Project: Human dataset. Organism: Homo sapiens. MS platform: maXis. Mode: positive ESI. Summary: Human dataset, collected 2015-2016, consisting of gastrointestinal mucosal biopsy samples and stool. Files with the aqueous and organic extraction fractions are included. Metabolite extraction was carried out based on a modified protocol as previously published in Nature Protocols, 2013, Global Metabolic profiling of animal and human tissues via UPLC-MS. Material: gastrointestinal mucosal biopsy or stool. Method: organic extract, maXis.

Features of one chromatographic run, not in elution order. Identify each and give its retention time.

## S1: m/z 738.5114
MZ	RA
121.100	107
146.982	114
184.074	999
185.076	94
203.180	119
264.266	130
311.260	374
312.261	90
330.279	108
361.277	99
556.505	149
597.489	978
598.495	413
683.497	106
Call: Ion formula C41H73NO8P+; adduct and structure open. Likely class: Glycerophospholipids. Elutes at 11.3 min.
Assigned peaks: m/z 121.100 C9H13+; m/z 146.982 C4H4O4P+; m/z 203.180 C15H23+; m/z 264.266 C18H34N+; m/z 330.279 C22H36NO+; m/z 556.505 C37H66NO2+; m/z 597.489 C39H65O4+; m/z 683.497 C39H72O7P+ (C2HNO lost)

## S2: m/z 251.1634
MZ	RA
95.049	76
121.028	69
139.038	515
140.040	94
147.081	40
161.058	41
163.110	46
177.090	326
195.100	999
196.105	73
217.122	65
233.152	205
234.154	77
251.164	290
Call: Ion formula C15H23O3+; adduct and structure open. Elutes at 5.1 min.
Assigned peaks: m/z 95.049 C6H7O+; m/z 121.028 C7H5O2+; m/z 139.038 C7H7O3+; m/z 163.110 C11H15O+ (C4H8O2 lost); m/z 177.090 C11H13O2+ (C4H10O lost); m/z 195.100 C11H15O3+ (C4H8 lost); m/z 217.122 C14H17O2+ (CH6O lost); m/z 233.152 C15H21O2+ (H2O lost); m/z 251.164 C15H23O3+ (precursor)

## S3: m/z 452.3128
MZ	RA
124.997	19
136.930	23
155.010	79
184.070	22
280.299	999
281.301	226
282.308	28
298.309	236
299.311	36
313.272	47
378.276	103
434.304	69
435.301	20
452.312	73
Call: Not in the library, but it fragments like LPE O-18:1 offset by -14.0157 = -CH2. That gives C22H46NO6P ([M+H]+). The formula is firmer than the structure. Elutes at 6.4 min.
Assigned peaks: m/z 155.010 C3H8O5P+; m/z 280.299 C19H38N+; m/z 298.309 C19H40NO+; m/z 378.276 C19H41NO4P+ (C3H6O2 lost); m/z 452.312 C22H47NO6P+ (precursor)

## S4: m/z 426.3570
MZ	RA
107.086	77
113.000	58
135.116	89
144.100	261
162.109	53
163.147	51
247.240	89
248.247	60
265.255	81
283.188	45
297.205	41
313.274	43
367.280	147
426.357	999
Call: Ion formula C25H48NO4+; adduct and structure open. Elutes at 6.9 min.
Assigned peaks: m/z 107.086 C8H11+; m/z 135.116 C10H15+; m/z 144.100 C7H14NO2+; m/z 163.147 C12H19+; m/z 247.240 C18H31+; m/z 283.188 C16H27O4+; m/z 297.205 C17H29O4+; m/z 367.280 C22H39O4+ (C3H9N lost); m/z 426.357 C25H48NO4+ (precursor)

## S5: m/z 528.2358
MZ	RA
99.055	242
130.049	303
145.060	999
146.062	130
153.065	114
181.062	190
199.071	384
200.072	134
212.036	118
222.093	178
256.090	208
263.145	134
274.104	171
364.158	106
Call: C24H38N3O8S+; most likely C24H37N3O8S as [M+H]+. No structure assigned. Likely class: Carboxylic acids and derivatives. Elutes at 3.6 min.
Possible structures for C24H37N3O8S [M+H]+ (probability): CC(C)(C)c1cc(S(=O)CC(NC(=O)CCC(N)C(=O)O)C(=O)NCC(=O)O)cc(C(C)(C)C)c1O (in silico) (21%); none of these (79%)
Assigned peaks: m/z 99.055 C4H7N2O+; m/z 130.049 C5H8NO3+; m/z 145.060 C5H9N2O3+; m/z 153.065 C7H9N2O2+; m/z 212.036 C9H10NO3S+; m/z 222.093 C12H16NOS+; m/z 364.158 C19H26NO4S+

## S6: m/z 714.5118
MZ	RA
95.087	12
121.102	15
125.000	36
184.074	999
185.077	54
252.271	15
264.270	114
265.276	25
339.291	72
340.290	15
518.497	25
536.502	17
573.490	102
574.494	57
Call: Ion formula C39H73NO8P+; adduct and structure open. Likely class: Glycerophospholipids. Elutes at 11.3 min.
Assigned peaks: m/z 184.074 C12H10NO+; m/z 264.270 C18H34N+

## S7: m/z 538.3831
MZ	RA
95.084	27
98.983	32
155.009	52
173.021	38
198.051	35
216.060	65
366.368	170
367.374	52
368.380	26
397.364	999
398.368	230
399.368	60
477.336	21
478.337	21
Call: Lipid: LPE 22:0 (C27H56NO7P, [M+H]+). Elutes at 8.6 min.
Assigned peaks: m/z 155.009 C3H8O5P+; m/z 216.060 C5H15NO6P+; m/z 366.368 C24H48NO+; m/z 397.364 C25H49O3+

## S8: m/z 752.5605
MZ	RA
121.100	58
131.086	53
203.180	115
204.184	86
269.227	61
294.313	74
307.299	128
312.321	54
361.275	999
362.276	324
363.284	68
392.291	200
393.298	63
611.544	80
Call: C43H79NO7P+; most likely C43H78NO7P as [M+H]+. No structure assigned. Elutes at 16.2 min.
Assigned peaks: m/z 121.100 C9H13+; m/z 131.086 C10H11+; m/z 203.180 C15H23+; m/z 269.227 C20H29+; m/z 294.313 C20H40N+; m/z 307.299 C21H39O+; m/z 312.321 C20H42NO+; m/z 363.284 C23H39O3+; m/z 393.298 C24H41O4+

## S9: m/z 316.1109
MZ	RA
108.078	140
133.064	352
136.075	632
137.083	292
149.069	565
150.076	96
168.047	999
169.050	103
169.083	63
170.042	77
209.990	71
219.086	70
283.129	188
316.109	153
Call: Tentative composition C16H18N3O2S+. Elutes at 2.7 min.
Possible structures for C16H17N3O2S [M+H]+ (probability): Omeprazole 4-desmethylthioether, COc1ccc2nc(SCc3[nH]cc(C)c(=O)c3C)[nH]c2c1 (15%); none of these (85%)
Assigned peaks: m/z 108.078 C7H10N+; m/z 133.064 C9H9O+; m/z 136.075 C8H10NO+; m/z 149.069 C8H9N2O+; m/z 168.047 C8H10NOS+; m/z 316.109 C16H18N3O2S+ (precursor)

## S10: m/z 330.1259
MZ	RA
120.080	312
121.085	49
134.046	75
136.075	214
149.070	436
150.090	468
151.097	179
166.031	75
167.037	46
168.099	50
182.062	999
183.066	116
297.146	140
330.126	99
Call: Ufiprazole, C17H19N3O2S, [M+H]+, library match (level 2). SMILES COc1ccc2[nH]c(SCc3ncc(C)c(OC)c3C)nc2c1 No standard was run, so an isomer is possible. Elutes at 2.9 min.
Assigned peaks: m/z 120.080 C8H10N+; m/z 136.075 C8H10NO+; m/z 149.070 C8H9N2O+; m/z 150.090 C9H12NO+; m/z 166.031 C8H8NOS+; m/z 168.099 C9H14NO2+; m/z 182.062 C9H12NOS+; m/z 330.126 C17H20N3O2S+ (precursor)
